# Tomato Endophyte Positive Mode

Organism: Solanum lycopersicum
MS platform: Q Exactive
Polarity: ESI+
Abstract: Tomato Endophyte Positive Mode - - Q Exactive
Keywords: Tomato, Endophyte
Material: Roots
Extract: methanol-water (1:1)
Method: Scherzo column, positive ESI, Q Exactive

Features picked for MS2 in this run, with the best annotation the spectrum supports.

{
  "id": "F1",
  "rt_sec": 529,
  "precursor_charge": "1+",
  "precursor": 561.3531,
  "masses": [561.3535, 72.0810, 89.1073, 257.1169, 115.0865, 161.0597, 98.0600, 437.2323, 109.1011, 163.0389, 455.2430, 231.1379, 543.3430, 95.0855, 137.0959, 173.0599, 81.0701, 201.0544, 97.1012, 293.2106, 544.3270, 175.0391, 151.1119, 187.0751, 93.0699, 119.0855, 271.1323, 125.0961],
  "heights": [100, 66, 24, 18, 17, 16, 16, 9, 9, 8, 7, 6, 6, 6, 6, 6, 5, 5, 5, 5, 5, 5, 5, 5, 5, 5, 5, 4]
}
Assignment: Composition C31H49N2O7+; not identified further.
Peak assignments: 561.3535 C31H49N2O7+ (precursor); 544.3270 C31H46NO7+; 543.3430 C31H47N2O6+; 293.2106 C18H29O3+; 271.1323 C17H19O3+; 257.1169 C16H17O3+; 231.1379 C15H19O2+; 201.0544 C12H9O3+; 187.0751 C12H11O2+; 175.0391 C10H7O3+; 173.0599 C11H9O2+; 163.0389 C9H7O3+; 161.0597 C10H9O2+; 151.1119 C10H15O+; 137.0959 C9H13O+; 125.0961 C8H13O+; 119.0855 C9H11+; 115.0865 C5H11N2O+; 109.1011 C8H13+; 98.0600 C5H8NO+; 97.1012 C7H13+; 95.0855 C7H11+; 93.0699 C7H9+; 89.1073 C4H13N2+; 81.0701 C6H9+; 72.0810 C4H10N+

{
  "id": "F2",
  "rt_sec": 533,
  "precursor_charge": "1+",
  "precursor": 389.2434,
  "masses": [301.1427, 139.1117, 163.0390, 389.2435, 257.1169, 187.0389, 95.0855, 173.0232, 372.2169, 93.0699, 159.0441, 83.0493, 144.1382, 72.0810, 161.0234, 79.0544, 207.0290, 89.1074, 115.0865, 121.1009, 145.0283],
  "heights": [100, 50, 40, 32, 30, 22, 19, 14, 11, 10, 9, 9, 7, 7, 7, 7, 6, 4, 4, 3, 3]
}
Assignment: Likely formula C22H32N2O4 ([M+H]+, ion C22H33N2O4+).
Peak assignments: 389.2435 C22H33N2O4+ (precursor); 372.2169 C22H30NO4+; 301.1427 C18H21O4+; 257.1169 C16H17O3+; 187.0389 C11H7O3+; 163.0390 C9H7O3+; 161.0234 C9H5O3+; 159.0441 C10H7O2+; 144.1382 C8H18NO+; 139.1117 C9H15O+; 95.0855 C7H11+; 93.0699 C7H9+; 83.0493 C5H7O+; 79.0544 C6H7+; 72.0810 C4H10N+

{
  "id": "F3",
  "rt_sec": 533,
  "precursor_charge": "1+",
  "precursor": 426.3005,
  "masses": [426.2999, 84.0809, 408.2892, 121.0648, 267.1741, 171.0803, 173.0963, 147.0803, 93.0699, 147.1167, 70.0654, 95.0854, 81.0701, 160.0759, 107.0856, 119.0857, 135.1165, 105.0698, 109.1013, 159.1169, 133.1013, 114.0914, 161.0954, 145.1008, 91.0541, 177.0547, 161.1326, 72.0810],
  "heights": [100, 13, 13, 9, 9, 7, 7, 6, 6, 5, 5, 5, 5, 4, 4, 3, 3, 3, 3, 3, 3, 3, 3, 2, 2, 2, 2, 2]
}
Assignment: Composition C27H40NO3+; not identified further.
Peak assignments: 426.2999 C27H40NO3+ (precursor); 408.2892 C27H38NO2+; 267.1741 C19H23O+; 177.0547 C10H9O3+; 173.0963 C12H13O+; 171.0803 C12H11O+; 161.1326 C12H17+; 161.0954 C11H13O+; 160.0759 C10H10NO+; 159.1169 C12H15+; 147.1167 C11H15+; 147.0803 C10H11O+; 145.1008 C11H13+; 135.1165 C10H15+; 133.1013 C10H13+; 121.0648 C8H9O+; 119.0857 C9H11+; 114.0914 C6H12NO+; 109.1013 C8H13+; 107.0856 C8H11+; 105.0698 C8H9+; 95.0854 C7H11+; 93.0699 C7H9+; 91.0541 C7H7+; 84.0809 C5H10N+; 81.0701 C6H9+; 72.0810 C4H10N+; 70.0654 C4H8N+

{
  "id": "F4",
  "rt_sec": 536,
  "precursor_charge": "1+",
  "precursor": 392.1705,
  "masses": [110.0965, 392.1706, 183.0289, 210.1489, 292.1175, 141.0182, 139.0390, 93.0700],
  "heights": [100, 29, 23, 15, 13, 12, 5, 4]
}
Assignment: The ion is best explained as C20H26NO7+.
Peak assignments: 392.1706 C20H26NO7+ (precursor); 292.1175 C15H18NO5+; 210.1489 C12H20NO2+; 183.0289 C8H7O5+; 141.0182 C6H5O4+; 139.0390 C7H7O3+

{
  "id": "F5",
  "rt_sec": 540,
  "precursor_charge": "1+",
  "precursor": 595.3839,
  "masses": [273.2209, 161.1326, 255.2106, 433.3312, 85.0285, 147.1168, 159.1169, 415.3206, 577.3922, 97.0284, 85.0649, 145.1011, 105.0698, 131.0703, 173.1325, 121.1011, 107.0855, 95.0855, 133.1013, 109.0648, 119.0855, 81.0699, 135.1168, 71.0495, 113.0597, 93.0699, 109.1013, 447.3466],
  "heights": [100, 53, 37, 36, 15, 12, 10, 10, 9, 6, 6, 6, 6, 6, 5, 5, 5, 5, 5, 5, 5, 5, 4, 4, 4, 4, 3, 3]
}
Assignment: Likely formula C33H54O9 ([M+H]+, ion C33H55O9+). Likely class: Steroids and steroid derivatives.
Peak assignments: 433.3312 C27H45O4+; 415.3206 C27H43O3+; 273.2209 C19H29O+; 255.2106 C19H27+; 173.1325 C13H17+; 161.1326 C12H17+; 159.1169 C12H15+; 147.1168 C11H15+; 145.1011 C11H13+; 135.1168 C10H15+; 133.1013 C10H13+; 131.0703 C6H11O3+; 121.1011 C9H13+; 119.0855 C9H11+; 113.0597 C6H9O2+; 109.0648 C7H9O+; 107.0855 C8H11+; 105.0698 C8H9+; 97.0284 C5H5O2+; 95.0855 C7H11+; 85.0649 C5H9O+; 85.0285 C4H5O2+; 81.0699 C6H9+; 71.0495 C4H7O+

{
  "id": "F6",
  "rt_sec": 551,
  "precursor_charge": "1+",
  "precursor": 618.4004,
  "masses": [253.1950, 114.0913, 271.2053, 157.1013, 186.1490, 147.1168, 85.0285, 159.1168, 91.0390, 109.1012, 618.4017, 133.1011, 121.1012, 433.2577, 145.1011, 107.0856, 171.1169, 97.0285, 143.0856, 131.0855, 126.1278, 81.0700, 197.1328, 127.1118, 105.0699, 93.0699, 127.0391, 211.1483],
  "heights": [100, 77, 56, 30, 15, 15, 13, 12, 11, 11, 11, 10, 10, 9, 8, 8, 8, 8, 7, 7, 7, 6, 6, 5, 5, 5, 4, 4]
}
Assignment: Likely formula C35H55NO8 ([M+H]+, ion C35H56NO8+). Likely class: Steroids and steroid derivatives.
Peak assignments: 618.4017 C35H56NO8+ (precursor); 433.2577 C25H37O6+; 271.2053 C19H27O+; 253.1950 C19H25+; 211.1483 C16H19+; 197.1328 C15H17+; 186.1490 C10H20NO2+; 171.1169 C13H15+; 159.1168 C12H15+; 157.1013 C12H13+; 147.1168 C11H15+; 145.1011 C11H13+; 143.0856 C11H11+; 133.1011 C10H13+; 131.0855 C10H11+; 127.1118 C8H15O+; 127.0391 C6H7O3+; 126.1278 C8H16N+; 121.1012 C9H13+; 114.0913 C6H12NO+; 109.1012 C8H13+; 107.0856 C8H11+; 105.0699 C8H9+; 97.0285 C5H5O2+; 93.0699 C7H9+; 91.0390 C3H7O3+; 85.0285 C4H5O2+; 81.0700 C6H9+
Candidates for C35H55NO8 [M+H]+, with the chance of each: 0.21 CC(=O)N1CC(C)CCC12OC1CC3C4CC=C5CC(OC6OC(CO)C(O)C(O)C6O)CCC5(C)C4CCC3(C)C1C2C (in silico); 0.79 something else

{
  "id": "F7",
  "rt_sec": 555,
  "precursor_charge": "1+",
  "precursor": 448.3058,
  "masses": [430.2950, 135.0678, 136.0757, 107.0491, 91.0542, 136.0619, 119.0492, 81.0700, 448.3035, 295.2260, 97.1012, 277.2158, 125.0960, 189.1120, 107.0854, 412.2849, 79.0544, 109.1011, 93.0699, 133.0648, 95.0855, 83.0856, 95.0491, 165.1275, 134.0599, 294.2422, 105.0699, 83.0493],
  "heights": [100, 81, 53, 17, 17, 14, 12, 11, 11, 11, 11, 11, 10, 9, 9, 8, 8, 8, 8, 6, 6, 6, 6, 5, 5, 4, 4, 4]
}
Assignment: Composition C26H42NO5+; not identified further.
Peak assignments: 448.3035 C26H42NO5+ (precursor); 430.2950 C26H40NO4+; 412.2849 C26H38NO3+; 295.2260 C18H31O3+; 294.2422 C18H32NO2+; 277.2158 C18H29O2+; 189.1120 C9H17O4+; 165.1275 C11H17O+; 136.0757 C8H10NO+; 135.0678 C8H9NO+•; 134.0599 C8H8NO+; 133.0648 C9H9O+; 125.0960 C8H13O+; 119.0492 C8H7O+; 109.1011 C8H13+; 107.0854 C8H11+; 107.0491 C7H7O+; 105.0699 C8H9+; 97.1012 C7H13+; 95.0855 C7H11+; 95.0491 C6H7O+; 93.0699 C7H9+; 91.0542 C7H7+; 83.0856 C6H11+; 83.0493 C5H7O+; 81.0700 C6H9+; 79.0544 C6H7+

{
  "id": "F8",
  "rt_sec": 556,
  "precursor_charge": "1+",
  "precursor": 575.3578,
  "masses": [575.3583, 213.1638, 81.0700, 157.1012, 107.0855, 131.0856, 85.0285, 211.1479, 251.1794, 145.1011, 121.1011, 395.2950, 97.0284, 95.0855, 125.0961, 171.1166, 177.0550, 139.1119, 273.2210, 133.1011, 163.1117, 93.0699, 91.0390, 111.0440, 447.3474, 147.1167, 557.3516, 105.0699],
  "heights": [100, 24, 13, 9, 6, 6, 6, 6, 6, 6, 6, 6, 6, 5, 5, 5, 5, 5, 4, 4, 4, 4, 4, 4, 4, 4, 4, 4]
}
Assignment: Composition C33H51O8+; not identified further.
Peak assignments: 575.3583 C33H51O8+ (precursor); 447.3474 C28H47O4+; 395.2950 C27H39O2+; 273.2210 C19H29O+; 251.1794 C19H23+; 213.1638 C16H21+; 211.1479 C16H19+; 177.0550 C10H9O3+; 171.1166 C13H15+; 163.1117 C11H15O+; 157.1012 C12H13+; 147.1167 C11H15+; 145.1011 C11H13+; 139.1119 C9H15O+; 133.1011 C10H13+; 131.0856 C10H11+; 125.0961 C8H13O+; 121.1011 C9H13+; 111.0440 C6H7O2+; 107.0855 C8H11+; 105.0699 C8H9+; 97.0284 C5H5O2+; 95.0855 C7H11+; 93.0699 C7H9+; 91.0390 C3H7O3+; 85.0285 C4H5O2+; 81.0700 C6H9+
Candidates, with the chance of each: 0.07 floribundasaponin A, CC1CCC2(OC1)OC1CC3C4CC=C5CC(OC6OC(CO)C(O)C(O)C6O)CCC5(C)C4CCC3(C)C1(O)C2C as [M+H-H2O]+; 0.03 CC1=C(CCC(C)COC2OC(CO)C(O)C(O)C2O)OC2CC3C4CCC5=CC(=O)CCC5(C)C4CCC3(C)C12 as [M+H]+; 0.03 CC1CCC2(OC1)OC1C=C3C4CC=C5CC(OC6OC(CO)C(O)C(O)C6O)CCC5(C)C4CCC3(C)C1C2C as [M+H]+ (in silico); 0.87 something else

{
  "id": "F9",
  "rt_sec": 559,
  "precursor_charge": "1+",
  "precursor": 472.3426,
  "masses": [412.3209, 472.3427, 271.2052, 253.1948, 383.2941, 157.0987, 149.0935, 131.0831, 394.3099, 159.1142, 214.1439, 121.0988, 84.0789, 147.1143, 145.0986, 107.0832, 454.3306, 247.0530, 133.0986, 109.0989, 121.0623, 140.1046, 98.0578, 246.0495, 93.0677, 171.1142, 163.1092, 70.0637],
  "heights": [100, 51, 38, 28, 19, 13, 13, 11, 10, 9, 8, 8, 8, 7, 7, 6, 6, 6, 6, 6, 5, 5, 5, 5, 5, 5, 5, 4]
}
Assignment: Composition C29H46NO4+; not identified further. Likely class: Steroids and steroid derivatives.
Peak assignments: 472.3427 C29H46NO4+ (precursor); 454.3306 C29H44NO3+; 412.3209 C27H42NO2+; 394.3099 C27H40NO+; 383.2941 C26H39O2+; 271.2052 C19H27O+; 253.1948 C19H25+; 214.1439 C11H20NO3+

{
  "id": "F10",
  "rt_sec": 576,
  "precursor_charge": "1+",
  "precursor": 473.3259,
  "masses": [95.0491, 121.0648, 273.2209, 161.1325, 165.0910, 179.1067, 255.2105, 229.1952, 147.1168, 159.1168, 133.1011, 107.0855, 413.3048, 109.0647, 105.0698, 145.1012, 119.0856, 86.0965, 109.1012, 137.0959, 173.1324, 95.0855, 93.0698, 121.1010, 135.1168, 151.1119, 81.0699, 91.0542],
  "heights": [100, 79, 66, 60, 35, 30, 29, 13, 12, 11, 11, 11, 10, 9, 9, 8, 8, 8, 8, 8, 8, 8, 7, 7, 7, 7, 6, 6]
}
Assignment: Best ion formula, uncertain: C29H45O5+.
Peak assignments: 413.3048 C27H41O3+; 273.2209 C19H29O+; 255.2105 C19H27+; 229.1952 C17H25+; 179.1067 C11H15O2+; 173.1324 C13H17+; 165.0910 C10H13O2+; 161.1325 C12H17+; 159.1168 C12H15+; 151.1119 C10H15O+; 147.1168 C11H15+; 145.1012 C11H13+; 137.0959 C9H13O+; 135.1168 C10H15+; 133.1011 C10H13+; 121.1010 C9H13+; 121.0648 C8H9O+; 119.0856 C9H11+; 109.1012 C8H13+; 109.0647 C7H9O+; 107.0855 C8H11+; 105.0698 C8H9+; 95.0855 C7H11+; 95.0491 C6H7O+; 93.0698 C7H9+; 91.0542 C7H7+; 81.0699 C6H9+

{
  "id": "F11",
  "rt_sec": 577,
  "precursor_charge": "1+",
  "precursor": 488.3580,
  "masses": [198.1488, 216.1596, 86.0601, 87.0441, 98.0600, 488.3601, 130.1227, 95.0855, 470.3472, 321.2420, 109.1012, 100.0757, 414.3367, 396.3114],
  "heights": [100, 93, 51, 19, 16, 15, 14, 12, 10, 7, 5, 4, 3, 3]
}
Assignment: Best ion formula, uncertain: C26H50NO7+.
Peak assignments: 488.3601 C26H50NO7+ (precursor); 470.3472 C26H48NO6+; 216.1596 C11H22NO3+; 198.1488 C11H20NO2+; 130.1227 C7H16NO+; 109.1012 C8H13+; 98.0600 C5H8NO+; 95.0855 C7H11+; 87.0441 C4H7O2+; 86.0601 C4H8NO+

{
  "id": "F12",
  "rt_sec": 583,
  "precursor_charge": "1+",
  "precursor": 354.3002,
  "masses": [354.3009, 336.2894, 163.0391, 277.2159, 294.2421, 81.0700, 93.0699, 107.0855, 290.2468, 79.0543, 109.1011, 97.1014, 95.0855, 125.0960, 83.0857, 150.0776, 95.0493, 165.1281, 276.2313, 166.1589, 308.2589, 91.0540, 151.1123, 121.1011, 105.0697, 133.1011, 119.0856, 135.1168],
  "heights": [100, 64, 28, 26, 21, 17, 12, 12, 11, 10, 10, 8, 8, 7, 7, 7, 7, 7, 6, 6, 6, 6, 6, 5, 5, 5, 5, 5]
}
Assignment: Composition C21H40NO3+; not identified further.
Peak assignments: 354.3009 C21H40NO3+ (precursor); 336.2894 C21H38NO2+; 308.2589 C19H34NO2+; 294.2421 C18H32NO2+; 290.2468 C19H32NO+; 277.2159 C18H29O2+; 276.2313 C18H30NO+; 166.1589 C11H20N+; 165.1281 C11H17O+; 151.1123 C10H15O+; 135.1168 C10H15+; 133.1011 C10H13+; 125.0960 C8H13O+; 121.1011 C9H13+; 119.0856 C9H11+; 109.1011 C8H13+; 107.0855 C8H11+; 105.0697 C8H9+; 97.1014 C7H13+; 95.0855 C7H11+; 95.0493 C6H7O+; 93.0699 C7H9+; 91.0540 C7H7+; 83.0857 C6H11+; 81.0700 C6H9+; 79.0543 C6H7+

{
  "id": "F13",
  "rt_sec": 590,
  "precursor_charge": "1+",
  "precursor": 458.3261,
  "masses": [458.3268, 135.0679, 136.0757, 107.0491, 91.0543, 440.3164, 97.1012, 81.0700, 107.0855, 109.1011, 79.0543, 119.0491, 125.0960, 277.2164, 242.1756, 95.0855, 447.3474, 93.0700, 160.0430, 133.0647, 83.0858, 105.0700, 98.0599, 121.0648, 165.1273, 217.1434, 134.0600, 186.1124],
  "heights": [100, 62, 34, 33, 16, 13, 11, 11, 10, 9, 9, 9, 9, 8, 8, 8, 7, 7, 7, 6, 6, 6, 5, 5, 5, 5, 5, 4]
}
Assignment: Composition C28H44NO4+; not identified further.
Peak assignments: 458.3268 C28H44NO4+ (precursor); 440.3164 C28H42NO3+; 277.2164 C18H29O2+; 242.1756 C13H24NO3+; 217.1434 C11H21O4+; 186.1124 C9H16NO3+; 165.1273 C11H17O+; 136.0757 C8H10NO+; 135.0679 C8H9NO+•; 134.0600 C8H8NO+; 133.0647 C9H9O+; 125.0960 C8H13O+; 121.0648 C8H9O+; 119.0491 C8H7O+; 109.1011 C8H13+; 107.0855 C8H11+; 107.0491 C7H7O+; 105.0700 C8H9+; 98.0599 C5H8NO+; 97.1012 C7H13+; 95.0855 C7H11+; 93.0700 C7H9+; 91.0543 C7H7+; 83.0858 C6H11+; 81.0700 C6H9+; 79.0543 C6H7+

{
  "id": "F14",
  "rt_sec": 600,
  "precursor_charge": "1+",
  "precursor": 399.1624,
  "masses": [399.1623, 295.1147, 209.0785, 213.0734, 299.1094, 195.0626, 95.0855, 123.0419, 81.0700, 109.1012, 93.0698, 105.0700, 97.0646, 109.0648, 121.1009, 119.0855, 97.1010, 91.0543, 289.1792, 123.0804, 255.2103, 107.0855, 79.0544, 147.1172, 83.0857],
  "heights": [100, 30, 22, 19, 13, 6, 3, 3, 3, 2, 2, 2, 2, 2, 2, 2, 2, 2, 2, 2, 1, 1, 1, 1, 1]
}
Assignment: Likely formula C17H28O9 ([M+Na]+, ion C17H28NaO9+). Likely class: Carboxylic acids and derivatives.
Peak assignments: 399.1623 C17H28NaO9+ (precursor); 299.1094 C12H20NaO7+; 295.1147 C13H20NaO6+; 213.0734 C8H14NaO5+; 209.0785 C9H14NaO4+; 195.0626 C8H12NaO4+; 147.1172 C11H15+; 123.0804 C8H11O+; 123.0419 C5H8NaO2+; 121.1009 C9H13+; 119.0855 C9H11+; 109.1012 C8H13+; 109.0648 C7H9O+; 107.0855 C8H11+; 105.0700 C8H9+; 97.1010 C7H13+; 97.0646 C6H9O+; 95.0855 C7H11+; 93.0698 C7H9+; 91.0543 C7H7+; 83.0857 C6H11+; 81.0700 C6H9+; 79.0544 C6H7+
Candidates for C17H28O9 [M+Na]+, with the chance of each: 0.15 COC(=O)CC(C)OC(=O)CC(C)OC(=O)CC(C)OC(=O)CC(C)O (in silico); 0.85 something else

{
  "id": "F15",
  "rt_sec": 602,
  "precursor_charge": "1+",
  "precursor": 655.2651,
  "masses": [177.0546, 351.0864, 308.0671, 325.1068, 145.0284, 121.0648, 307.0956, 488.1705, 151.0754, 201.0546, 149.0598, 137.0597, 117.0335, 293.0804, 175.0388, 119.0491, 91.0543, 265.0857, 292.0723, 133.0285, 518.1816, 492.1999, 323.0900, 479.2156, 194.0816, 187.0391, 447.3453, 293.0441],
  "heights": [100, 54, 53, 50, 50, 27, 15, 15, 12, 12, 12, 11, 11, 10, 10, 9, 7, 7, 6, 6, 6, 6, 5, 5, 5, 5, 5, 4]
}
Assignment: Likely formula C37H38N2O9 ([M+H]+, ion C37H39N2O9+).
Peak assignments: 518.1816 C29H28NO8+; 492.1999 C28H30NO7+; 488.1705 C28H26NO7+; 351.0864 C20H15O6+; 325.1068 C19H17O5+; 323.0900 C19H15O5+; 308.0671 C18H12O5+•; 307.0956 C19H15O4+; 293.0804 C18H13O4+; 293.0441 C17H9O5+; 265.0857 C17H13O3+; 201.0546 C12H9O3+; 194.0816 C10H12NO3+; 187.0391 C11H7O3+; 177.0546 C10H9O3+; 175.0388 C10H7O3+; 151.0754 C9H11O2+; 149.0598 C9H9O2+; 145.0284 C9H5O2+; 137.0597 C8H9O2+; 133.0285 C8H5O2+; 121.0648 C8H9O+; 119.0491 C8H7O+; 117.0335 C8H5O+; 91.0543 C7H7+
Candidates for C37H38N2O9 [M+H]+, with the chance of each: 0.15 COc1cc(C=C(Oc2ccc(C=CC(=O)NCCc3ccc(O)c(OC)c3)cc2OC)C(=O)NCCc2ccc(O)cc2)ccc1O (in silico); 0.85 something else

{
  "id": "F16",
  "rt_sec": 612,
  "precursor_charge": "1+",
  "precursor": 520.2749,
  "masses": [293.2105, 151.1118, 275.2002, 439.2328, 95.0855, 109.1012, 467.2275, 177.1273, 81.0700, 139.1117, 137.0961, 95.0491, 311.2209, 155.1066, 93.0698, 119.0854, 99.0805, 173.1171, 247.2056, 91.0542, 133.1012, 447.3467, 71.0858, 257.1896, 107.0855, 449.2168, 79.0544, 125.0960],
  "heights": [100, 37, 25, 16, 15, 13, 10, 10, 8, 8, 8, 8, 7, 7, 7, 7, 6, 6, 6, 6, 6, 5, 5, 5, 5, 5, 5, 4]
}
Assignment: Likely formula C24H38O11 ([M+NH4]+, ion C24H42NO11+).
Peak assignments: 467.2275 C24H35O9+; 449.2168 C24H33O8+; 439.2328 C23H35O8+; 311.2209 C18H31O4+; 293.2105 C18H29O3+; 275.2002 C18H27O2+; 257.1896 C18H25O+; 247.2056 C17H27O+; 177.1273 C12H17O+; 173.1171 C9H17O3+; 155.1066 C9H15O2+; 151.1118 C10H15O+; 139.1117 C9H15O+; 137.0961 C9H13O+; 133.1012 C10H13+; 125.0960 C8H13O+; 119.0854 C9H11+; 109.1012 C8H13+; 107.0855 C8H11+; 99.0805 C6H11O+; 95.0855 C7H11+; 95.0491 C6H7O+; 93.0698 C7H9+; 91.0542 C7H7+; 81.0700 C6H9+; 79.0544 C6H7+; 71.0858 C5H11+

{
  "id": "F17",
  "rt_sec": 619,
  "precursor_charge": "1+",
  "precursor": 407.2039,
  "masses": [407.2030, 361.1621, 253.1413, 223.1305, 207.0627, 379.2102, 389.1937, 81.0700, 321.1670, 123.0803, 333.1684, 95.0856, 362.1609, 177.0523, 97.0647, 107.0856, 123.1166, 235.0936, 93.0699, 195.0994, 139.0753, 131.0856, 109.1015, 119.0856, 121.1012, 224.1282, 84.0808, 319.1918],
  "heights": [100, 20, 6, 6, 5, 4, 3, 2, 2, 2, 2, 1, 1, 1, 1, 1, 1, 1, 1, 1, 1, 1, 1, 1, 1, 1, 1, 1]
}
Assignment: Likely formula C20H32O7 ([M+Na]+, ion C20H32NaO7+).
Peak assignments: 407.2030 C20H32NaO7+ (precursor); 389.1937 C20H30NaO6+; 379.2102 C19H32NaO6+; 361.1621 C18H26NaO6+; 321.1670 C16H26NaO5+; 253.1413 C12H22NaO4+; 235.0936 C11H16NaO4+; 223.1305 C11H20NaO3+; 207.0627 C9H12NaO4+; 195.0994 C9H16NaO3+; 177.0523 C8H10NaO3+; 123.1166 C9H15+; 123.0803 C8H11O+; 107.0856 C8H11+; 97.0647 C6H9O+; 95.0856 C7H11+; 93.0699 C7H9+; 81.0700 C6H9+

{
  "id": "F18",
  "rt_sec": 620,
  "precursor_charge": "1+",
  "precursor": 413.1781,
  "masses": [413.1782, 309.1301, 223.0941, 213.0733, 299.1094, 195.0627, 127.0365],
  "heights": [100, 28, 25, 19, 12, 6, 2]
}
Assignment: Likely formula C18H30O9 ([M+Na]+, ion C18H30NaO9+). Likely class: Carboxylic acids and derivatives.
Peak assignments: 413.1782 C18H30NaO9+ (precursor); 309.1301 C14H22NaO6+; 299.1094 C12H20NaO7+; 223.0941 C10H16NaO4+; 213.0733 C8H14NaO5+; 195.0627 C8H12NaO4+; 127.0365 C4H8NaO3+
Candidates for C18H30O9 [M+Na]+, with the chance of each: 0.16 CCOC(=O)CC(C)OC(=O)CC(C)OC(=O)CC(C)OC(=O)CC(C)O (in silico); 0.84 something else

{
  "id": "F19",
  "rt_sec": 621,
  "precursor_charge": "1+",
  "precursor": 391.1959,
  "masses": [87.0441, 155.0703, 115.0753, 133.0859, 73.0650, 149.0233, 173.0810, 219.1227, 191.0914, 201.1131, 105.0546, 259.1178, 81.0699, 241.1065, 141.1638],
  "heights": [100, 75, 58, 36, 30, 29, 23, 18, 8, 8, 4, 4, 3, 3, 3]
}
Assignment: Likely formula C18H30O9 ([M+H]+, ion C18H31O9+). Likely class: Carboxylic acids and derivatives. This ion alone may not settle the call.
Peak assignments: 219.1227 C10H19O5+; 201.1131 C10H17O4+; 191.0914 C8H15O5+; 173.0810 C8H13O4+; 155.0703 C8H11O3+; 149.0233 C8H5O3+; 133.0859 C6H13O3+; 115.0753 C6H11O2+; 105.0546 C4H9O3+; 87.0441 C4H7O2+; 73.0650 C4H9O+

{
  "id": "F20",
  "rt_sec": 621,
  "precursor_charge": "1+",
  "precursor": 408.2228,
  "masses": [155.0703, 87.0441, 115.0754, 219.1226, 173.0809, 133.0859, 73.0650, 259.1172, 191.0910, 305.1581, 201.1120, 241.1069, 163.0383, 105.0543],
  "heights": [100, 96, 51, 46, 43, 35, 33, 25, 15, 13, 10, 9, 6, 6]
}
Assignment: Likely formula C18H30O9 ([M+NH4]+, ion C18H34NO9+). Likely class: Carboxylic acids and derivatives.
Peak assignments: 305.1581 C14H25O7+; 259.1172 C12H19O6+; 219.1226 C10H19O5+; 201.1120 C10H17O4+; 191.0910 C8H15O5+; 173.0809 C8H13O4+; 163.0383 C9H7O3+; 155.0703 C8H11O3+; 133.0859 C6H13O3+; 115.0754 C6H11O2+; 105.0543 C4H9O3+; 87.0441 C4H7O2+; 73.0650 C4H9O+
Candidates for C18H30O9 [M+NH4]+, with the chance of each: 0.21 CCOC(=O)CC(C)OC(=O)CC(C)OC(=O)CC(C)OC(=O)CC(C)O (in silico); 0.79 something else
